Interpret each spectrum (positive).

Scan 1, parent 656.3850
> 99.0442 (100) = C5H7O2+
> 89.0598 (19) = C4H9O2+
> 133.0861 (18)
> 401.2171 (7)
> 99.0806 (6) = C6H11O+
> 143.0705 (5) = C7H11O3+
> 81.0702 (4) = C6H9+
> 87.0441 (3)
> 391.2338 (3)
> 231.1235 (2)
ID: Likely formula C30H54O14 ([M+NH4]+, ion C30H58NO14+). Class: Carboxylic acids and derivatives. Estimated probability 0.99. RT = 495 s

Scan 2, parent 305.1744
> 305.1748 (100) = precursor
> 151.0755 (66) = C9H11O2+
> 287.1644 (60) = C18H23O3+ loss of H2O
> 109.0650 (57) = C7H9O+
> 245.1540 (30) = C16H21O2+ loss of C2H4O2
> 259.1693 (26) = C17H23O2+ loss of CH2O2
> 269.1538 (24) = C18H21O2+ loss of 2 H2O
> 159.1170 (22) = C12H15+
> 107.0857 (22) = C8H11+
> 185.1326 (21) = C14H17+
> 203.1065 (20) = C13H15O2+
> 227.1433 (18) = C16H19O+ loss of C2H6O3
> 119.0856 (17) = C9H11+
> 157.1014 (17) = C12H13+
ID: Ion formula C18H25O4+; adduct and structure open. Estimated probability 1.00. RT = 495 s

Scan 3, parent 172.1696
> 172.1698 (100) = precursor
> 130.1592 (19) = C8H20N+ loss of C2H2O
> 116.1071 (18) = C6H14NO+ loss of C4H8
> 101.1155 (1)
> 100.1121 (1) = C6H14N+ loss of C4H8O
> 109.1013 (1)
ID: Likely formula C10H21NO ([M+H]+, ion C10H22NO+). Class: Carboxylic acids and derivatives. Estimated probability 0.98. RT = 496 s.
Ranked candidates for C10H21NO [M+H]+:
  N,N-Dibutylacetamide, CCCCN(CCCC)C(C)=O: 0.17
  not listed: 0.83

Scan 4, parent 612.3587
> 99.0442 (100) = C5H7O2+
> 89.0598 (26) = C4H9O2+
> 133.0860 (23)
> 357.1920 (7)
> 184.0734 (6)
> 81.0701 (6) = C6H9+
> 99.0804 (6) = C6H11O+
> 87.0442 (5) = C4H7O2+
> 391.2335 (3)
> 95.0492 (3)
> 95.0855 (3)
> 104.1070 (3)
> 153.0906 (3)
> 177.1120 (2)
ID: Likely formula C28H50O13 ([M+NH4]+, ion C28H54NO13+). Estimated probability 0.96. RT = 496 s

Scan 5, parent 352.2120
> 335.1852 (100) = C19H27O5+ loss of NH3
> 317.1748 (77) = C19H25O4+ loss of H2O + NH3
> 101.0598 (37) = C5H9O2+
> 289.1798 (37) = C18H25O3+ loss of CH5NO2
> 271.1694 (37) = C18H23O2+ loss of CH7NO3
> 99.0442 (35) = C5H7O2+
> 183.1380 (32) = C11H19O2+
> 299.1642 (30) = C19H23O3+ loss of 2 H2O + NH3
> 117.0548 (28) = C5H9O3+
> 303.1592 (25) = C18H23O4+ loss of CH7NO
> 335.1477 (22)
> 95.0857 (20) = C7H11+
> 257.1537 (18) = C17H21O2+ loss of C2H9NO3
> 275.1643 (18) = C17H23O3+ loss of C2H7NO2
ID: Likely formula C19H26O5 ([M+NH4]+, ion C19H30NO5+). Estimated probability 0.95. RT = 498 s

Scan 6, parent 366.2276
> 331.1907 (100) = C20H27O4+ loss of H2O + NH3
> 349.2014 (88) = C20H29O5+ loss of NH3
> 285.1850 (51) = C19H25O2+ loss of CH7NO3
> 349.1641 (49)
> 313.1801 (44) = C20H25O3+ loss of 2 H2O + NH3
> 331.1538 (37)
> 303.1959 (37) = C19H27O3+ loss of CH5NO2
> 303.1593 (29) = C18H23O4+ loss of C2H9NO
> 271.1693 (22) = C18H23O2+ loss of C2H9NO3
> 107.0856 (21) = C8H11+
> 289.1800 (20) = C18H25O3+ loss of C2H7NO2
> 95.0855 (19) = C7H11+
> 119.0857 (18) = C9H11+
> 133.1011 (18)
ID: Likely formula C20H28O5 ([M+NH4]+, ion C20H32NO5+). Estimated probability 0.98. RT = 499 s

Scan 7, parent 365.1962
> 203.1068 (100) = C13H15O2+
> 347.1858 (64) = C20H27O5+ loss of H2O
> 231.1018 (56) = C14H15O3+
> 365.1966 (55) = precursor
> 330.1780 (48)
> 107.0856 (47) = C8H11+
> 161.0962 (47) = C11H13O+
> 329.1743 (45) = C20H25O4+ loss of 2 H2O
> 249.1115 (42) = C14H17O4+
> 121.1011 (41)
> 81.0701 (40) = C6H9+
> 145.1014 (40)
> 157.1014 (40) = C12H13+
> 121.0648 (36) = C8H9O+
ID: Ion formula C20H29O6+; adduct and structure open. Estimated probability 1.00. RT = 500 s

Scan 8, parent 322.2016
> 287.1644 (100) = C18H23O3+ loss of H2O + NH3
> 305.1746 (32) = C18H25O4+ loss of NH3
> 322.2021 (15) = precursor
> 187.1118 (8) = C13H15O+
> 119.0872 (8)
> 241.1589 (7) = C17H21O+ loss of CH7NO3
> 227.1433 (7) = C16H19O+ loss of C2H9NO3
> 269.1537 (7) = C18H21O2+ loss of 2 H2O + NH3
> 259.1698 (7) = C17H23O2+ loss of CH5NO2
> 83.0507 (5)
> 173.0962 (4) = C12H13O+
> 189.1275 (4) = C13H17O+
> 151.0757 (4)
> 171.1171 (3)
ID: Likely formula C18H24O4 ([M+NH4]+, ion C18H28NO4+). Estimated probability 0.98. RT = 500 s.
Ranked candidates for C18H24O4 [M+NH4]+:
  CC1=CC(=O)C(C)(CCC(=O)O)C2C3CC4CC12CC4(C)O3: 0.14
  CC(C=CC1(O)C(C)=C(C2CC2)C(=O)CC1(C)C)=CC(=O)O: 0.13
  C=CCC1=C(C)C(O)(C=CC(C)=CC(=O)O)C(C)(C)CC1=O: 0.06
  CC12CCC34CC3(CC(=O)O)C(=O)CCC4C1(C)CCC2=O: 0.06
  not listed: 0.61

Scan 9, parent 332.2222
> 248.1647 (100) = C15H22NO2+ loss of C5H8O
> 332.2224 (98) = precursor
> 85.0650 (69) = C5H9O+
> 315.1594 (21)
> 269.1537 (15) = C18H21O2+ loss of C2H9NO
> 297.1489 (14)
> 230.1537 (7) = C15H20NO+
> 314.1793 (7)
> 169.1223 (7) = C10H17O2+
> 162.1276 (7) = C11H16N+
> 314.2135 (6)
> 215.1073 (6) = C14H15O2+
> 107.0855 (5) = C8H11+
> 255.1382 (5) = C17H19O2+ loss of C3H11NO
ID: Ion formula C20H30NO3+; adduct and structure open. Estimated probability 1.00. RT = 501 s

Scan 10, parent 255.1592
> 195.1381 (100) = C12H19O2+ loss of C2H4O2
> 109.1013 (18) = C8H13+
> 139.0755 (14) = C8H11O2+
> 149.1327 (12) = C11H17+
> 151.1483 (10) = C11H19+
> 255.1601 (9) = precursor
> 167.1431 (9) = C11H19O+ loss of C3H4O3
> 137.0962 (7) = C9H13O+
> 95.0856 (6) = C7H11+
> 125.0961 (5) = C8H13O+
> 135.0805 (5) = C9H11O+
> 191.1433 (4) = C13H19O+ loss of CH2O2 + H2O
> 111.0806 (4) = C7H11O+
> 107.0856 (4) = C8H11+
ID: Ion formula C14H23O4+; adduct and structure open. Estimated probability 0.99. RT = 501 s

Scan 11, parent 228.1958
> 228.1957 (100) = precursor
> 95.0856 (40) = C7H11+
> 196.1698 (27) = C12H22NO+ loss of CH4O
> 81.0701 (26) = C6H9+
> 161.1327 (19) = C12H17+ loss of CH9NO2
> 133.1013 (15)
> 119.0857 (14) = C9H11+
> 211.1695 (14) = C13H23O2+ loss of NH3
> 109.1012 (11) = C8H13+
> 100.1122 (11) = C6H14N+
> 101.1154 (10)
> 93.0699 (9) = C7H9+
> 83.0858 (8) = C6H11+
> 105.0699 (8) = C8H9+
ID: Ion formula C13H26NO2+; adduct and structure open. Estimated probability 1.00. RT = 503 s

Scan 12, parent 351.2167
> 155.1068 (100) = C9H15O2+
> 113.0962 (49) = C7H13O+
> 95.0856 (26) = C7H11+
> 97.0650 (25) = C6H9O+
> 333.2066 (20) = C20H29O4+ loss of H2O
> 107.0856 (17) = C8H11+
> 334.1727 (17)
> 319.1547 (15)
> 151.1121 (15) = C10H15O+
> 333.1690 (14)
> 316.1626 (14)
> 315.1954 (14) = C20H27O3+ loss of 2 H2O
> 121.1014 (13)
> 145.1013 (13)
ID: Ion formula C20H31O5+; adduct and structure open. Estimated probability 0.99. RT = 503 s

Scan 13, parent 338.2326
> 139.1118 (100) = C9H15O+
> 171.1380 (99) = C10H19O2+
> 205.0860 (82)
> 338.2327 (57) = precursor
> 321.1692 (56)
> 119.0856 (47) = C9H11+
> 109.1013 (43) = C8H13+
> 303.1588 (41)
> 121.1013 (37)
> 95.0855 (35) = C7H11+
> 109.0648 (34) = C7H9O+
> 81.0700 (33) = C6H9+
> 107.0857 (29) = C8H11+
> 275.1639 (28) = C17H23O3+ loss of C2H9NO
ID: Ion formula C19H32NO4+; adduct and structure open. Estimated probability 0.97. RT = 505 s

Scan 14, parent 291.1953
> 291.1950 (100) = precursor
> 273.1849 (82) = C18H25O2+ loss of H2O
> 245.1174 (60)
> 273.1486 (45)
> 95.0856 (40) = C7H11+
> 245.1537 (38) = C16H21O2+ loss of C2H6O
> 83.0493 (36) = C5H7O+
> 107.0856 (36) = C8H11+
> 145.1013 (36)
> 119.0855 (34) = C9H11+
> 215.1431 (33) = C15H19O+ loss of C3H8O2
> 157.1011 (31) = C12H13+
> 171.1169 (30) = C13H15+
> 217.1221 (29) = C14H17O2+ loss of C4H10O
ID: Ion formula C18H27O3+; adduct and structure open. Estimated probability 1.00. RT = 505 s

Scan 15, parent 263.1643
> 263.1644 (100) = precursor
> 177.1276 (24) = C12H17O+ loss of C4H6O2
> 245.1539 (22) = C16H21O2+ loss of H2O
> 203.1432 (12) = C14H19O+ loss of C2H4O2
> 217.1586 (11) = C15H21O+ loss of CH2O2
> 159.1171 (10) = C12H15+
> 161.0962 (10) = C11H13O+
> 203.1069 (9) = C13H15O2+ loss of C3H8O
> 147.0806 (9) = C10H11O+
> 205.1223 (9) = C13H17O2+ loss of C3H6O
> 119.0857 (9) = C9H11+
> 157.1013 (9) = C12H13+
> 133.1013 (8)
> 189.0911 (8) = C12H13O2+ loss of C4H10O
ID: Ion formula C16H23O3+; adduct and structure open. Estimated probability 1.00. RT = 507 s

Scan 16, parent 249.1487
> 249.1488 (100) = precursor
> 231.1382 (55) = C15H19O2+ loss of H2O
> 203.1433 (40) = C14H19O+ loss of CH2O2
> 189.1276 (34) = C13H17O+ loss of C2H4O2
> 175.0756 (32) = C11H11O2+ loss of C4H10O
> 149.0600 (25) = C9H9O2+
> 175.1119 (24) = C12H15O+ loss of C3H6O2
> 107.0856 (21) = C8H11+
> 119.0856 (21) = C9H11+
> 189.0911 (21) = C12H13O2+ loss of C3H8O
> 193.0858 (19) = C11H13O3+ loss of C4H8
> 203.1067 (18) = C13H15O2+ loss of C2H6O
> 145.1014 (18)
> 147.0807 (18) = C10H11O+
ID: Ion formula C15H21O3+; adduct and structure open. Class: Prenol lipids. Estimated probability 1.00. RT = 507 s

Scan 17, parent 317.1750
> 317.1742 (100) = precursor
> 299.1643 (41) = C19H23O3+ loss of H2O
> 271.1693 (31) = C18H23O2+ loss of CH2O2
> 161.0963 (23) = C11H13O+
> 257.1539 (20) = C17H21O2+ loss of C2H4O2
> 107.0856 (20) = C8H11+
> 119.0856 (20) = C9H11+
> 145.1014 (19)
> 187.1115 (19) = C13H15O+
> 157.1012 (18) = C12H13+
> 135.0804 (18) = C9H11O+
> 93.0700 (17) = C7H9+
> 121.1013 (17)
> 95.0856 (16) = C7H11+
ID: Likely formula C19H24O4 ([M+H]+, ion C19H25O4+). Estimated probability 0.73. RT = 508 s

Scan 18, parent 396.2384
> 347.1857 (100) = C20H27O5+ loss of CH7NO
> 221.1538 (22) = C14H21O2+
> 159.1170 (14) = C12H15+
> 121.1013 (13)
> 247.1330 (11) = C15H19O3+
> 229.1226 (10)
> 245.1538 (10) = C16H21O2+
> 201.1275 (8) = C14H17O+
> 205.1224 (7) = C13H17O2+
> 259.1694 (6) = C17H23O2+
> 287.1643 (6) = C18H23O3+
> 361.2017 (6) = C21H29O5+ loss of H2O + NH3
> 83.0493 (6) = C5H7O+
> 161.1326 (6) = C12H17+
ID: Likely formula C21H30O6 ([M+NH4]+, ion C21H34NO6+). Estimated probability 0.99. RT = 508 s

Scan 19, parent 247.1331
> 247.1330 (100) = precursor
> 211.1119 (86) = C15H15O+ loss of 2 H2O
> 169.1013 (45) = C13H13+ loss of C2H6O3
> 229.1226 (39) = C15H17O2+ loss of H2O
> 183.1170 (25) = C14H15+ loss of CH2O2 + H2O
> 124.0871 (24)
> 187.1120 (17) = C13H15O+ loss of C2H4O2
> 149.0599 (15) = C9H9O2+ loss of C6H10O
> 187.1480 (11)
> 159.1172 (11) = C12H15+ loss of C3H4O3
> 229.1574 (9)
> 109.0648 (9) = C7H9O+
> 145.1014 (9)
> 201.1275 (9) = C14H17O+ loss of CH2O2
ID: Ion formula C15H19O3+; adduct and structure open. Estimated probability 1.00. RT = 510 s

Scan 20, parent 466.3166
> 153.0910 (100) = C9H13O2+
> 109.1013 (60) = C8H13+
> 107.0859 (51) = C8H11+
> 121.1013 (51)
> 111.0441 (48) = C6H7O2+
> 133.1013 (46)
> 431.2440 (43)
> 109.0650 (43) = C7H9O+
> 93.0700 (43) = C7H9+
> 95.0857 (42) = C7H11+
> 159.1170 (42) = C12H15+
> 147.1169 (42) = C11H15+
> 81.0702 (40) = C6H9+
> 119.0856 (40) = C9H11+
ID: Ion formula C26H44NO6+; adduct and structure open. Estimated probability 1.00. RT = 512 s

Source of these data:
Source given for the study: Ocean Environmental Samples
Mass spectrometer: Q Exactive
Sample: method: Q Exactive
Dataset: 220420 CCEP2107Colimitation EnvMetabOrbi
